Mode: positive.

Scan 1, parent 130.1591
46.0652 <10>[C2H8N+ (loss of C6H12)]  59.0598 <16>  74.0963 <3>
83.0605 <9>  86.0961 <3>  88.1120 <100>[C5H14N+ (loss of C3H6)]
130.1591 <56>[precursor]
-> The ion is C8H20N+. Eluted at 24.7 min.

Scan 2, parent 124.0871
80.0579 <6>  83.0597 <26>[C4H7N2+ (loss of C2H3N)]  108.0737 <11>
124.0871 <100>[precursor]
-> The ion is C6H10N3+. Eluted at 25.2 min.

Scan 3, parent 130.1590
46.0645 <72>[C2H8N+ (loss of C6H12)]  47.0687 <10>  58.0654 <11>[C3H8N+ (loss of C5H12)]
59.0612 <21>  60.0426 <22>  62.9283 <5>
74.0960 <11>[C4H12N+ (loss of C4H8)]  83.0598 <7>  84.0873 <10>
86.0950 <14>  88.1112 <100>[C5H14N+ (loss of C3H6)]  130.1597 <99>[precursor]
-> The ion is C8H20N+. Eluted at 25.6 min.

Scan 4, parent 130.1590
46.0646 <10>[C2H8N+ (loss of C6H12)]  57.0698 <30>[C4H9+ (loss of C4H11N)]  59.0608 <27>
60.0446 <14>  62.9274 <7>  78.0418 <5>
87.0556 <6>  88.1121 <100>[C5H14N+ (loss of C3H6)]  89.1067 <8>
130.1588 <62>[precursor]
-> The ion is C8H20N+. Eluted at 24.9 min.

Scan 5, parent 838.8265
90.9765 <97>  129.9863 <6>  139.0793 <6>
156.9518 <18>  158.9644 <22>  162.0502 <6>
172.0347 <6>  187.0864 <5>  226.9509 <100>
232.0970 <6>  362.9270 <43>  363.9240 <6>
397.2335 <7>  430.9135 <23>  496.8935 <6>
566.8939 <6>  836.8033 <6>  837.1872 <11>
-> No confident match or formula. Eluted at 25.8 min.

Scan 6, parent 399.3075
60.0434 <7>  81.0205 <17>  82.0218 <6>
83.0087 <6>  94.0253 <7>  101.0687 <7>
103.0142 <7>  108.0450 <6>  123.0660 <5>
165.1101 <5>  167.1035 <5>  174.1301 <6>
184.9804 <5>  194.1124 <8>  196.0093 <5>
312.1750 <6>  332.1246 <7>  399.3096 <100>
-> Unknown. Eluted at 25.5 min.

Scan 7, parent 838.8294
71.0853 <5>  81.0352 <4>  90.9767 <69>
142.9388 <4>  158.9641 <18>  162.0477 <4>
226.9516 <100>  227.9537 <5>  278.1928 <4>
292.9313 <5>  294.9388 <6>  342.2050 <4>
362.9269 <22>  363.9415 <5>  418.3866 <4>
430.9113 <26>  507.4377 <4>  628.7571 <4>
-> No confident match or formula. Eluted at 25.9 min.

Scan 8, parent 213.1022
60.0443 <2>  71.0490 <3>  71.0676 <2>
81.0691 <3>  90.0489 <6>  93.0569 <6>[C6H7N+•]
128.0507 <2>  130.0954 <3>  144.0679 <5>
144.0804 <13>[C10H10N+ (loss of C3H3NO)]  155.0600 <7>[C10H7N2+ (loss of C3H6O)]  169.0767 <48>[C11H9N2+ (loss of C2H4O)]
170.0835 <39>[C11H10N2+•]  171.0880 <4>  186.1168 <3>
198.0787 <28>[C12H10N2O+•]  199.0803 <6>  213.1018 <100>[precursor]
-> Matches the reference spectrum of Harmine. Formula C13H12N2O, ion [M+H]+, structure c1cc2c([nH]c3cc(OC)ccc32)c(C)n1. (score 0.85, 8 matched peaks). Eluted at 25.5 min.

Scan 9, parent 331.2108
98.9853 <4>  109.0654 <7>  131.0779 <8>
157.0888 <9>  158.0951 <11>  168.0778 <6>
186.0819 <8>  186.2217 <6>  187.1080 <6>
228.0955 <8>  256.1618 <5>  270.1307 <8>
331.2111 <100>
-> Unassigned. Eluted at 25.0 min.

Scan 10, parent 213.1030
79.0518 <4>  81.0689 <4>  91.0430 <5>
102.0471 <7>  117.0576 <5>  142.0625 <6>
143.0599 <6>  144.0687 <6>  144.0786 <4>
152.0483 <4>  154.0552 <5>  155.0612 <16>[C10H7N2+ (loss of C3H6O)]
169.0757 <79>[C11H9N2+ (loss of C2H4O)]  170.0833 <69>[C11H10N2+•]  171.0878 <5>
198.0782 <45>[C12H10N2O+•]  199.0834 <5>  213.1027 <100>[precursor]
-> C13H12N2O, [M+H]+: Harmine or an isomer (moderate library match). Cc1nccc2c1[nH]c1cc(OC)ccc12. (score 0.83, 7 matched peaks). Eluted at 25.9 min.

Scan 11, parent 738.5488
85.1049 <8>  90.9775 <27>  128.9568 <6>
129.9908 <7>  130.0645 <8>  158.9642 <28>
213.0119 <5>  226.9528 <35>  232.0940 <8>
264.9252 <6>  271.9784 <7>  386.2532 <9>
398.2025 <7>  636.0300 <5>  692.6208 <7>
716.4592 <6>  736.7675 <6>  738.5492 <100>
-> Not annotated. Eluted at 24.8 min.

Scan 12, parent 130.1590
46.0642 <16>[C2H8N+ (loss of C6H12)]  59.0608 <13>  60.0446 <31>
61.0480 <7>  74.0959 <9>[C4H12N+ (loss of C4H8)]  83.0588 <18>
84.0801 <5>  86.0966 <14>[C5H12N+ (loss of C3H8)]  88.1117 <100>[C5H14N+ (loss of C3H6)]
89.1157 <13>  130.1585 <55>[precursor]
-> The ion is C8H20N+. Eluted at 25.8 min.

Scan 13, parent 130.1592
46.0650 <5>[C2H8N+ (loss of C6H12)]  59.0598 <24>  60.0452 <12>
62.9282 <4>  74.0232 <4>  77.0367 <4>
85.0410 <4>  86.0953 <5>  87.0548 <4>
88.1118 <100>[C5H14N+ (loss of C3H6)]  89.1153 <6>  90.0089 <5>
130.1592 <31>[precursor]
-> The ion is C8H20N+. Eluted at 25.4 min.

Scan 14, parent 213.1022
60.0431 <4>  93.0599 <4>  102.0487 <4>
113.0384 <3>  117.0572 <4>  128.0493 <5>[C9H6N+ (loss of C4H7NO)]
143.0701 <5>  144.0693 <6>  144.0807 <9>[C10H10N+ (loss of C3H3NO)]
155.0606 <7>[C10H7N2+ (loss of C3H6O)]  168.0678 <4>  169.0761 <69>[C11H9N2+ (loss of C2H4O)]
170.0834 <42>[C11H10N2+•]  171.0902 <6>  181.0877 <3>
185.1065 <4>  198.0788 <41>[C12H10N2O+•]  213.1021 <100>[precursor]
-> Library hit: Harmine; C13H12N2O; [M+H]+; COc1ccc2c(c1)[nH]c1c(C)nccc12. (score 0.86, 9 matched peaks). Eluted at 25.5 min.

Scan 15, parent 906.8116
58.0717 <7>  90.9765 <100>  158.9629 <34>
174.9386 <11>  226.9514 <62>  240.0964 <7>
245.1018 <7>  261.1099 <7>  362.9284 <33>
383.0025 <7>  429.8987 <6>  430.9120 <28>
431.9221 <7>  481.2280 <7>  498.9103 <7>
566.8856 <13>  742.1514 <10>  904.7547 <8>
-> Unassigned. Eluted at 25.1 min.

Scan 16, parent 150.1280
53.0380 <11>[C4H5+ (loss of C6H11N)]  56.0486 <9>[C3H6N+ (loss of C7H10)]  64.9264 <16>
77.0388 <11>[C6H5+ (loss of C4H11N)]  79.0574 <10>  82.9446 <6>
104.0522 <6>  105.0458 <8>  107.0746 <7>
117.0710 <6>  118.0633 <8>  119.0692 <12>
120.0800 <10>[C8H10N+ (loss of C2H6)]  134.0963 <31>[C9H12N+ (loss of CH4)]  135.1043 <62>[C9H13N+•]
136.1086 <7>  136.9064 <9>  150.1278 <100>[precursor]
-> The ion is C10H16N+. Eluted at 25.1 min.

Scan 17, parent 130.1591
46.0636 <10>  59.0591 <19>  60.0445 <10>
83.0599 <13>  88.1114 <100>[C5H14N+ (loss of C3H6)]  90.0083 <5>
130.1588 <45>[precursor]
-> The ion is C8H20N+. Eluted at 25.0 min.

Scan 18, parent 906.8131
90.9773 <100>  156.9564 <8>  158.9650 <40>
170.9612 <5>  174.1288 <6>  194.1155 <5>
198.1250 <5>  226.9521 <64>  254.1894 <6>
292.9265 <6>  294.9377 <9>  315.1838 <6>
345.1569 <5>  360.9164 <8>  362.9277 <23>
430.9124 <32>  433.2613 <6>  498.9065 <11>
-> No annotation. Eluted at 24.8 min.

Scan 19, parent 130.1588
46.0635 <7>  59.0586 <9>  60.0432 <17>
61.0478 <10>  74.0231 <3>  74.0956 <6>[C4H12N+ (loss of C4H8)]
83.0592 <17>  87.0572 <6>  88.1114 <100>[C5H14N+ (loss of C3H6)]
130.1593 <66>[precursor]
-> The ion is C8H20N+. Eluted at 25.8 min.

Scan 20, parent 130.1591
46.0639 <12>  59.0589 <16>  83.0597 <6>
86.0962 <5>[C5H12N+ (loss of C3H8)]  88.1116 <92>[C5H14N+ (loss of C3H6)]  88.9288 <4>
89.1180 <5>  130.1591 <100>[precursor]
-> The ion is C8H20N+. Eluted at 25.4 min.

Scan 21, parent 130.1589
46.0665 <9>  59.0600 <30>  60.0436 <19>
74.0969 <5>[C4H12N+ (loss of C4H8)]  83.0599 <7>  84.0652 <7>
84.0787 <5>  88.1120 <100>[C5H14N+ (loss of C3H6)]  89.1150 <11>
130.1591 <53>[precursor]
-> The ion is C8H20N+. Eluted at 24.7 min.

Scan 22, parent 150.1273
64.9272 <5>  65.0381 <8>[C5H5+ (loss of C5H11N)]  79.0535 <22>[C6H7+ (loss of C4H9N)]
91.0545 <9>[C7H7+ (loss of C3H9N)]  93.0751 <9>  94.0652 <8>[C6H8N+ (loss of C4H8)]
107.0743 <5>  108.9033 <7>  116.0614 <8>
119.0690 <7>  120.0881 <9>  122.0966 <9>[C8H12N+ (loss of C2H4)]
134.0971 <3>[C9H12N+ (loss of CH4)]  135.1045 <29>[C9H13N+•]  136.0975 <7>
150.1270 <100>[precursor]
-> The ion is C10H16N+. Eluted at 24.8 min.

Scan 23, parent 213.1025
81.0692 <3>  95.0861 <3>  108.0675 <3>
111.0382 <2>  129.0510 <3>  129.0594 <4>
142.0651 <4>[C10H8N+ (loss of C3H5NO)]  143.0603 <3>  143.0726 <8>[C10H9N+•]
144.0686 <11>  144.0806 <12>[C10H10N+ (loss of C3H3NO)]  145.0846 <7>
155.0579 <5>  156.0630 <7>  169.0759 <58>[C11H9N2+ (loss of C2H4O)]
170.0833 <42>[C11H10N2+•]  198.0792 <36>[C12H10N2O+•]  213.1028 <100>[precursor]
-> C13H12N2O, [M+H]+: Harmine or an isomer (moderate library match). COc1ccc2c(c1)[nH]c1c(C)nccc12. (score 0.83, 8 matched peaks). Eluted at 25.9 min.

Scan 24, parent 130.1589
45.0218 <7>  46.0656 <7>[C2H8N+ (loss of C6H12)]  57.0701 <8>[C4H9+ (loss of C4H11N)]
58.0658 <9>[C3H8N+ (loss of C5H12)]  59.0603 <21>  60.0444 <8>
74.0229 <6>  75.0231 <4>  84.0628 <8>
86.0935 <6>  88.1115 <100>[C5H14N+ (loss of C3H6)]  130.1589 <79>[precursor]
-> The ion is C8H20N+. Likely class: Organonitrogen compounds. Eluted at 25.8 min.

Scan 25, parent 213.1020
81.0706 <4>  117.0595 <3>  118.0652 <5>[C8H8N+ (loss of C5H5NO)]
138.1264 <5>  142.0562 <3>  142.0650 <3>[C10H8N+ (loss of C3H5NO)]
143.0720 <8>  144.0810 <8>[C10H10N+ (loss of C3H3NO)]  145.0659 <2>
155.0594 <18>  155.1020 <3>  169.0764 <60>[C11H9N2+ (loss of C2H4O)]
170.0834 <38>[C11H10N2+•]  171.0875 <7>  198.0782 <41>[C12H10N2O+•]
213.1026 <100>[precursor]
-> [M+H]+, C13H12N2O, COc1ccc2c(c1)[nH]c1c(C)nccc12, Harmine [level 2]. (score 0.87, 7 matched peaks). Eluted at 25.0 min.

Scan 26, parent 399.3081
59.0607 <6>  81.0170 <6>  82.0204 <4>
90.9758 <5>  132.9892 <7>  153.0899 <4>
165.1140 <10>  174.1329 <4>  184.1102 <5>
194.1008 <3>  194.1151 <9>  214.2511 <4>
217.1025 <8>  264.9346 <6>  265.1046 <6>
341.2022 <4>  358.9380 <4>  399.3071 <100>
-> Unassigned. Eluted at 25.3 min.

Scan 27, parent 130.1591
46.0645 <10>[C2H8N+ (loss of C6H12)]  59.0597 <33>  60.0626 <11>
62.9298 <9>  74.0955 <9>[C4H12N+ (loss of C4H8)]  83.0595 <7>
87.1001 <6>  88.1115 <100>[C5H14N+ (loss of C3H6)]  130.1574 <42>
-> The ion is C8H20N+. Eluted at 25.2 min.

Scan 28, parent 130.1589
59.0608 <38>  60.0444 <38>  69.0685 <9>
83.0601 <7>  86.0979 <8>  88.1114 <100>[C5H14N+ (loss of C3H6)]
130.1591 <68>[precursor]
-> The ion is C8H20N+. Likely class: Organonitrogen compounds. Eluted at 24.9 min.

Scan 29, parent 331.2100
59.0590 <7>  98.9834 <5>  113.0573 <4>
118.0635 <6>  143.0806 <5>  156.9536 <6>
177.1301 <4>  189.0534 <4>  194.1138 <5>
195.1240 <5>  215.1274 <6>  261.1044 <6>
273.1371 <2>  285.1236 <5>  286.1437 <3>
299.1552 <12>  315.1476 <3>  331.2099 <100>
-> Unassigned. Eluted at 24.9 min.

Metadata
Organism: Pseudomonas aeruginosa
MS platform: timsTOF Pro
Material: bacterial cell pellet
Extract: methanol
Time: grown to OD600 about 2
Medium: LB medium
Strain: isolate ZG8510487
Method: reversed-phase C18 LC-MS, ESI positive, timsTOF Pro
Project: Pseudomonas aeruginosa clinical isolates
